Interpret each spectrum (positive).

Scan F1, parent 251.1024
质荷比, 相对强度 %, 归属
56.0006, 4, 
148.1112, 6, C10H14N+
163.0859, 7, C9H11N2O+
175.0863, 9, C10H11N2O+
203.0822, 7, C11H11N2O2+
207.0767, 43, C10H11N2O3+
233.0923, 81, C12H13N2O3+
251.1031, 100, C12H15N2O4+ (precursor)
Which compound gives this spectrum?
Ion formula C12H15N2O4+; adduct and structure open. Estimated probability 0.99. Elutes at 97 s.

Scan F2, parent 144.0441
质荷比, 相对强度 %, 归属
56.9651, 5, 
65.0390, 3, 
72.0809, 2, 
82.9278, 2, 
84.9597, 28, 
89.0386, 18, C7H5+
102.9699, 4, 
103.0542, 5, 
111.0440, 4, 
116.0494, 100, C8H6N+
117.0703, 8, 
121.9661, 6, 
122.0190, 20, 
142.0198, 4, 
144.0444, 74, C9H6NO+ (precursor)
What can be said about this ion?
Ion formula C9H6NO+; adduct and structure open. Estimated probability 0.91. Elutes at 98 s.

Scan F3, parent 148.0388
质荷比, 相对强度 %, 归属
56.9652, 5, 
65.0390, 11, C5H5+
84.0444, 5, 
84.0810, 3, 
91.9142, 2, 
92.0495, 100, C6H6N+
105.0699, 2, 
110.0601, 31, 
120.0442, 5, C7H6NO+
121.0283, 2, 
121.0647, 14, 
125.9613, 2, 
130.0076, 1, 
130.0491, 2, 
130.0867, 1, 
130.9664, 1, 
131.0494, 1, 
138.0549, 21, 
138.9751, 1, 
148.0392, 66, C8H6NO2+ (precursor)
Which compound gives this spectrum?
Ion formula C8H6NO2+; adduct and structure open. Estimated probability 1.00. Elutes at 101 s.

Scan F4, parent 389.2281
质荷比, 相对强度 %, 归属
70.0653, 4, C4H8N+
78.9457, 2, 
82.0653, 11, C5H8N+
84.0809, 100, C5H10N+
96.0806, 2, 
98.0963, 24, C6H12N+
114.0915, 3, 
119.0290, 2, 
128.0706, 73, C6H10NO2+
130.0863, 52, C6H12NO2+
142.0863, 26, C7H12NO2+
147.1130, 4, 
186.0760, 4, C8H12NO4+
194.2007, 2, 
203.1029, 44, C8H15N2O4+
343.2260, 4, 
389.2271, 26, C18H33N2O7+ (precursor)
What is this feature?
C18H33N2O7+; most likely C18H32N2O7 as [M+H]+. No structure assigned. Estimated probability 0.95. Elutes at 112 s.

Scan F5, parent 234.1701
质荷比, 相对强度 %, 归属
62.0606, 6, C2H8NO+
77.9424, 4, 
95.0857, 5, C7H11+
104.0706, 6, C4H10NO2+
131.0859, 4, 
132.0654, 7, C5H10NO3+
144.1150, 4, 
156.1387, 73, C9H18NO+
174.1488, 100, C9H20NO2+
216.1597, 22, C11H22NO3+
234.1701, 51, C11H24NO4+ (precursor)
What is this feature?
C11H24NO4+; most likely C11H23NO4 as [M+H]+. No structure assigned. Estimated probability 0.99. Elutes at 115 s.
Ranked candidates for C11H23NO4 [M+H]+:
- CCCCCC(O)C(CC(=O)O)NCCO (in silico) 10%
- none of these 90%

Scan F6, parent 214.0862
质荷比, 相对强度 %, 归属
60.0095, 3, 
70.0654, 9, 
72.0810, 8, 
86.0965, 30, 
154.0649, 43, C11H8N+
168.0807, 100, C12H10N+
169.0761, 21, 
169.0893, 4, 
172.0756, 7, C11H10NO+
176.9382, 4, 
196.0757, 8, C13H10NO+
214.0866, 22, C13H12NO2+ (precursor)
What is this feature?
C13H12NO2+; most likely C13H11NO2 as [M+H]+. No structure assigned. Estimated probability 0.73. Elutes at 116 s.

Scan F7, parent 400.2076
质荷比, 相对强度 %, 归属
51.9891, 3, 
70.0655, 4, C4H8N+
84.0807, 4, C5H10N+
110.0713, 29, C5H8N3+
156.0762, 9, C6H10N3O2+
198.8750, 4, 
290.0896, 4, 
295.8911, 4, 
354.2025, 40, C17H28N3O5+
400.2065, 100, C18H30N3O7+ (precursor)
Which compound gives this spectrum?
Level 4: C18H29N3O7 | [M+H]+. Elutes at 117 s.

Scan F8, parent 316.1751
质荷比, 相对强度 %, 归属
51.0015, 3, 
60.0812, 24, C3H10N+
70.0651, 6, C4H8N+
81.0702, 6, C6H9+
84.0812, 6, C5H10N+
85.0285, 100, C4H5O2+
109.0650, 19, C7H9O+
114.0663, 26, 
137.0597, 43, C8H9O2+
152.9132, 4, 
195.1573, 5, 
200.1472, 5, 
211.0969, 36, C11H15O4+
257.1023, 9, C12H17O6+
296.8880, 5, 
316.1751, 67, C15H26NO6+ (precursor)
What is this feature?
CAR 8:2;O2, C15H25NO6, [M+H]+; acylcarnitine by its class-specific fragments. Elutes at 119 s.

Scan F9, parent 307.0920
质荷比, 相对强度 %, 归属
70.0655, 29, C4H8N+
72.0812, 4, 
77.9645, 4, 
82.0530, 2, 
84.0809, 26, C5H10N+
86.0967, 6, 
112.0869, 20, 
130.0654, 51, C9H8N+
130.0865, 12, 
136.1121, 6, 
146.0599, 4, C9H8NO+
157.0761, 100, C10H9N2+
158.0602, 94, C10H8NO+
159.9371, 3, 
162.1637, 3, 
175.0867, 69, C10H11N2O+
193.0410, 3, 
201.0667, 7, C11H9N2O2+
203.0812, 4, 
221.0919, 6, C11H13N2O3+
243.0767, 15, C13H11N2O3+
247.0713, 3, 
250.9020, 3, 
261.0861, 35, C13H13N2O4+
289.0822, 4, 
307.0908, 4, C14H15N2O6+ (precursor)
Identity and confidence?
C14H15N2O6+; most likely C14H14N2O6 as [M+H]+. No structure assigned. Estimated probability 0.75. Elutes at 121 s.

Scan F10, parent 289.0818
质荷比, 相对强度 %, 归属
60.0812, 18, 
84.0808, 6, 
86.0967, 10, 
130.0650, 54, C9H8N+
130.1229, 7, 
132.0444, 6, C8H6NO+
156.0806, 10, C11H10N+
157.0760, 64, C10H9N2+
158.0602, 100, C10H8NO+
175.0864, 55, C10H11N2O+
176.0901, 4, 
183.0921, 5, C12H11N2+
185.2261, 5, 
197.0713, 7, C12H9N2O+
199.0867, 27, C12H11N2O+
216.9127, 5, 
229.0965, 24, 
230.1006, 7, 
243.0773, 8, C13H11N2O3+
245.0921, 7, C13H13N2O3+
271.0721, 5, C14H11N2O4+
280.8936, 4, 
284.9519, 5, 
Identity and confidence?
Ion formula C14H13N2O5+; adduct and structure open. Estimated probability 0.96. Elutes at 123 s.

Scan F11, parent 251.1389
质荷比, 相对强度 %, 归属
57.9141, 4, 
77.9817, 3, 
80.0496, 3, 
82.0654, 5, C5H8N+
84.0809, 39, C5H10N+
94.0651, 22, C6H8N+
96.8848, 4, 
98.0967, 7, C6H12N+
120.0807, 16, C8H10N+
130.0862, 7, C6H12NO2+
134.0966, 22, C9H12N+
146.0966, 36, C10H12N+
148.1120, 100, C10H14N+
149.1152, 4, 
151.1226, 5, C9H15N2+
164.1071, 5, C10H14NO+
192.1021, 75, C11H14NO2+
231.1729, 4, 
251.1399, 60, C13H19N2O3+ (precursor)
Best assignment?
Ion formula C13H19N2O3+; adduct and structure open. Estimated probability 0.96. Elutes at 123 s.

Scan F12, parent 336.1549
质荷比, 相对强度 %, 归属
84.0809, 12, C5H10N+
90.1180, 5, 
107.0492, 11, C7H7O+
114.0913, 8, C6H12NO+
147.0800, 6, C10H11O+
175.1801, 5, 
206.1177, 100, C12H16NO2+
246.1261, 6, 
276.1338, 38, C14H18N3O3+
307.3516, 6, 
318.1421, 6, 
319.2010, 11, 
336.1533, 36, C16H22N3O5+ (precursor)
What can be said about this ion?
Level 4: C16H21N3O5 | [M+H]+. Elutes at 124 s.

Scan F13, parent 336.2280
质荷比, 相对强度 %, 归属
55.9771, 3, 
70.0656, 4, C4H8N+
72.0810, 4, C4H10N+
84.0808, 8, C5H10N+
107.0492, 6, C7H7O+
114.0914, 7, C6H12NO+
130.0865, 5, C6H12NO2+
149.0590, 4, C9H9O2+
206.1175, 100, C12H16NO2+
230.1301, 4, 
248.1137, 4, 
276.1349, 15, 
318.1449, 6, 
319.2006, 5, C18H27N2O3+
323.2739, 5, 
336.2276, 54, C18H30N3O3+ (precursor)
What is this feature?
Tentative composition C18H30N3O3+. Estimated probability 0.57. Elutes at 124 s.
Ranked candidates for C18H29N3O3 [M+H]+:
- CC(=O)NCCCCNCCCNC(=O)CCc1ccc(O)cc1 (in silico) 17%
- none of these 83%

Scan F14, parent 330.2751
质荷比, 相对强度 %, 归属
70.0656, 6, C4H8N+
72.0811, 63, C4H10N+
84.0809, 13, C5H10N+
86.1125, 5, 
91.9133, 5, 
129.0690, 6, C10H9+
174.0550, 5, 
242.1747, 100, C13H24NO3+
243.1741, 5, 
254.2559, 6, 
313.2485, 30, C17H33N2O3+
330.2741, 49, C17H36N3O3+ (precursor)
Annotation?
C17H36N3O3+; most likely C17H35N3O3 as [M+H]+. No structure assigned. Estimated probability 0.93. Elutes at 124 s.
Ranked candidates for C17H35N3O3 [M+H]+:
- NCCCCNCCCNC(=O)CCCCCCCCC(=O)O (in silico) 14%
- NCCCNCCCCNC(=O)CCCCCCCCC(=O)O (in silico) 7%
- none of these 79%

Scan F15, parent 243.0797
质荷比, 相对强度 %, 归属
58.9956, 11, C2H3S+
65.9820, 5, 
69.0703, 5, C5H9+
70.0655, 6, C4H8N+
84.0442, 6, C4H6NO+
84.0808, 9, C5H10N+
84.1107, 5, 
86.0964, 12, C5H12N+
86.9900, 9, C3H3OS+
95.0852, 5, C7H11+
98.0600, 47, C5H8NO+
110.0715, 8, 
116.0165, 100, C4H6NOS+
126.0551, 6, C6H8NO2+
140.0528, 74, C7H10NS+
144.0111, 43, C5H6NO2S+
162.0220, 56, C5H8NO3S+
243.0795, 99, C10H15N2O3S+ (precursor)
What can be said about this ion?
Tentative composition C10H15N2O3S+. This ion alone may not settle the call. Estimated probability 0.81. Elutes at 125 s.

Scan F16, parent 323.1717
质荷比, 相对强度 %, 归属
60.0560, 4, 
72.0810, 6, 
84.0809, 2, 
86.0965, 1, 
89.1069, 1, 
114.1025, 28, C5H12N3+
115.0866, 6, C5H11N2O+
120.0813, 1, 
130.0861, 2, 
131.1291, 5, C5H15N4+
133.0286, 6, C8H5O2+
146.0600, 15, 
161.0235, 23, C9H5O3+
177.0545, 7, C10H9O3+
193.0496, 100, C10H9O4+
194.0532, 4, 
252.8628, 1, 
263.1382, 4, C14H19N2O3+
264.1227, 7, C14H18NO4+
289.1178, 2, 
306.1454, 11, C15H20N3O4+
323.1711, 79, C15H23N4O4+ (precursor)
Which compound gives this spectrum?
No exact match. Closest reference: Feruloyl agmatine, COc1cc(C=CC(=O)NCCCCN=C(N)N)ccc1O ([M+H]+ 307.1765), shifted by +15.9949 (+O). Formula C15H22N4O4, [M+H]+. The scaffold is a hypothesis. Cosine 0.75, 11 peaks. Elutes at 127 s.

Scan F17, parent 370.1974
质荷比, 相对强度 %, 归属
72.0812, 1, 
83.0604, 2, C4H7N2+
84.0808, 3, C5H10N+
86.0965, 1, 
93.0450, 1, 
95.0604, 10, C5H7N2+
110.0713, 26, C5H8N3+
112.0867, 1, 
113.0706, 1, 
156.0772, 4, C6H10N3O2+
156.0889, 1, 
255.1299, 1, 
277.2551, 1, 
306.1807, 3, C16H24N3O3+
309.1791, 4, 
324.1917, 55, C16H26N3O4+
325.1943, 3, 
326.2078, 3, C16H28N3O4+
370.1975, 100, C17H28N3O6+ (precursor)
Best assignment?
C17H28N3O6+; most likely C17H27N3O6 as [M+H]+. No structure assigned. Estimated probability 0.88. Elutes at 128 s.
Ranked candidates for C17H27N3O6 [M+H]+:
- O=C(O)CCCCCCCCC(O)C(=O)NC(Cc1cnc[nH]1)C(=O)O (in silico) 9%
- O=C(O)CCCCCCCC(O)CC(=O)NC(Cc1cnc[nH]1)C(=O)O (in silico) 5%
- none of these 86%

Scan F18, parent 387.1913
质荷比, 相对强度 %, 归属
60.0812, 100, C3H10N+
65.0609, 2, 
70.0653, 3, 
72.0811, 4, C4H10N+
84.0808, 5, C5H10N+
91.9120, 2, 
107.0490, 44, C7H7O+
119.0492, 4, 
121.0648, 47, C8H9O+
136.0758, 28, C8H10NO+
147.0441, 20, C9H7O2+
148.0760, 9, C9H10NO+
162.0550, 82, C9H8NO2+
164.0161, 3, 
165.0540, 3, 
176.0708, 5, C10H10NO2+
180.0653, 4, 
208.0608, 26, C10H10NO4+
222.0762, 38, C11H12NO4+
237.0916, 4, 
286.1071, 5, C16H16NO4+
300.1220, 12, C17H18NO4+
328.1187, 10, C18H18NO5+
346.2945, 2, 
387.1930, 89, C21H27N2O5+ (precursor)
Which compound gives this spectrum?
C21H27N2O5+; most likely C21H27N2O5 as [M]+. No structure assigned. Likely class: Carboxylic acids and derivatives. Estimated probability 0.92. Elutes at 129 s.
Ranked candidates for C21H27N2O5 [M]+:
- C[N+](C)(C)C(Cc1ccc(O)cc1)C(=O)NC(Cc1ccc(O)cc1)C(=O)O (in silico) 22%
- none of these 78%

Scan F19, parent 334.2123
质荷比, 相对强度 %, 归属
70.0655, 3, 
72.0810, 29, C4H10N+
74.8899, 2, 
84.0810, 4, C5H10N+
99.0919, 4, 
100.0756, 69, C5H10NO+
117.1022, 14, C5H13N2O+
147.0440, 100, C9H7O2+
148.0475, 4, 
170.1649, 4, 
171.1490, 19, C9H19N2O+
188.1758, 60, C9H22N3O+
214.1547, 2, 
218.1176, 12, C13H16NO2+
235.1442, 2, 
251.2594, 2, 
317.1848, 9, 
334.2125, 69, C18H28N3O3+ (precursor)
Which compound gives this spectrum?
Ion formula C18H28N3O3+; adduct and structure open. Estimated probability 1.00. Elutes at 130 s.

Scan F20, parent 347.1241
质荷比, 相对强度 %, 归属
84.0808, 17, C5H10N+
150.0563, 3, 
162.0373, 3, 
163.0747, 3, 
180.0483, 4, 
190.0323, 39, 
193.0743, 4, 
195.0911, 15, C13H11N2+
208.0416, 19, 
211.0866, 43, C13H11N2O+
222.0796, 4, 
226.0532, 13, 
239.0812, 26, C14H11N2O2+
247.0872, 12, C16H11N2O+
265.0988, 5, 
275.0807, 13, C17H11N2O2+
283.0891, 4, 
283.1092, 5, 
293.0924, 36, C17H13N2O3+
294.0944, 3, 
301.1180, 53, C16H17N2O4+
311.0697, 5, 
311.1020, 58, C17H15N2O4+
322.2391, 3, 
329.0783, 5, 
329.1129, 92, C17H17N2O5+
330.1169, 6, 
347.1239, 100, C17H19N2O6+ (precursor)
Annotation?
C17H19N2O6+; most likely C17H18N2O6 as [M+H]+. No structure assigned. Estimated probability 0.95. Elutes at 130 s.
Ranked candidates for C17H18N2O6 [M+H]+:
- O=C(O)c1cc2c([nH]c3ccccc32)c(C(O)CC(O)C(O)CO)n1 (in silico) 13%
- O=C(O)C(O)CC(O)C(O)C(O)c1nccc2c1[nH]c1ccccc12 (in silico) 4%
- none of these 83%

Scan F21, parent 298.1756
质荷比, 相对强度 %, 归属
62.0087, 5, 
70.0653, 10, C4H8N+
84.0811, 8, C5H10N+
89.9666, 6, 
91.9146, 6, 
99.0431, 6, 
110.0713, 22, C5H8N3+
114.0664, 11, C4H8N3O+
280.1651, 29, C14H22N3O3+
298.1757, 100, C14H24N3O4+ (precursor)
Which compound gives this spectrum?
Ion formula C14H24N3O4+; adduct and structure open. Estimated probability 0.97. Elutes at 131 s.

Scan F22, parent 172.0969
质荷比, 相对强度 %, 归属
69.0702, 84, C5H9+
70.0653, 3, 
72.0447, 11, C3H6NO+
72.0813, 3, 
83.0858, 2, 
84.0809, 8, C5H10N+
86.0965, 50, C5H12N+
87.0078, 5, C3H3O3+
89.0710, 10, 
98.0239, 3, 
104.0342, 100, C3H6NO3+
107.9507, 2, 
112.0759, 19, C6H10NO+
116.0342, 23, C4H6NO3+
116.0710, 2, 
125.9610, 2, 
130.9665, 5, 
145.1016, 3, 
148.9770, 12, 
154.0860, 17, C8H12NO2+
172.0971, 66, C8H14NO3+ (precursor)
What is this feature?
Ion formula C8H14NO3+; adduct and structure open. Estimated probability 0.99. Elutes at 132 s.

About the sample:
Species: Mus musculus
Instrument: Q Exactive
Preparation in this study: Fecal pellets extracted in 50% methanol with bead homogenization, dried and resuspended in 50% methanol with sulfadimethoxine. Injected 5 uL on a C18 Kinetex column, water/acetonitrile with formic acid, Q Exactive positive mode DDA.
Latitude and longitude as deposited: 40.10 N, 107.25 W
Setting: normal light:dark cycle
Time: day 62
Method: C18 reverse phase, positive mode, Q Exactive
Treatment: vehicle (borate-buffered saline)
Social defeat: SD
Strain: C57BL/6N
Material: feces
Dataset: ONR Primary - Stool
